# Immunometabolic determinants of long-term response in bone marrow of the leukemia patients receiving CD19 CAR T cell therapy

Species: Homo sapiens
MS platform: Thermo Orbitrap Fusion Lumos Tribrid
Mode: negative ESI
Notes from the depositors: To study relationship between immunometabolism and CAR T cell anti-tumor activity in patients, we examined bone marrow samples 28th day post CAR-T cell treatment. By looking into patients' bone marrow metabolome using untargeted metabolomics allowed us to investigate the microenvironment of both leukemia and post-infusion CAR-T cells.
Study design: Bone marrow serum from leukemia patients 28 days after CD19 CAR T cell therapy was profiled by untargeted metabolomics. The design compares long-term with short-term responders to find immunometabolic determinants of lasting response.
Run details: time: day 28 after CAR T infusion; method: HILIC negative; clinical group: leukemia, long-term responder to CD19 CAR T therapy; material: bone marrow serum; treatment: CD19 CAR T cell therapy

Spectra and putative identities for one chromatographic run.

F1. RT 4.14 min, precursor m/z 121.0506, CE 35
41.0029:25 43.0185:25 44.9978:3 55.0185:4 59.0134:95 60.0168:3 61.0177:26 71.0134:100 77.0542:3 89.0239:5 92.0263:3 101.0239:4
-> [M-H]- of C4H10O4. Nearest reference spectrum Erythritol, OCC(O)C(O)CO; the fit is partial, so an isomer is as likely. Belongs to Organic oxygen compounds / Organooxygen compounds.

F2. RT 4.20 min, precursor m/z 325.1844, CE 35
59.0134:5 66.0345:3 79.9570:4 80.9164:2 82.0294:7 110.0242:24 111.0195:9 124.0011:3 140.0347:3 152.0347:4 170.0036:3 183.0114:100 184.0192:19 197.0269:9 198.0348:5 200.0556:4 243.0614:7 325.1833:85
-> Likely formula C18H30O3S ([M-H]-, ion C18H29O3S-). Class: Benzene and substituted derivatives.
Candidates for C18H30O3S [M-H]-, with the chance of each: 4-dodecan-6-ylbenzenesulfonic acid, CCCCCCC(CCCCC)c1ccc(S(=O)(=O)O)cc1 (24%) | 4-dodecan-3-ylbenzenesulfonic acid, CCCCCCCCCC(CC)c1ccc(S(=O)(=O)O)cc1 (13%) | 4-dodecan-5-ylbenzenesulfonic acid, CCCCCCCC(CCCC)c1ccc(S(=O)(=O)O)cc1 (11%) | Dodecylbenzenesulfonic acid, CCCCCCCCCCCCc1ccc(S(=O)(=O)O)cc1 (5%) | 4-dodecan-4-ylbenzenesulfonic acid, CCCCCCCCC(CCC)c1ccc(S(=O)(=O)O)cc1 (4%) | none of these (43%)

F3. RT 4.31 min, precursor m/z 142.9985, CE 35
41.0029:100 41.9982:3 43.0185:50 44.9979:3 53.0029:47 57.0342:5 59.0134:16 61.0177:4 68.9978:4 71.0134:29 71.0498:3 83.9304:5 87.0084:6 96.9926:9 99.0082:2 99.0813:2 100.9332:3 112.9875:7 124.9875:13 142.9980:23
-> The ion is C5H3O5-.
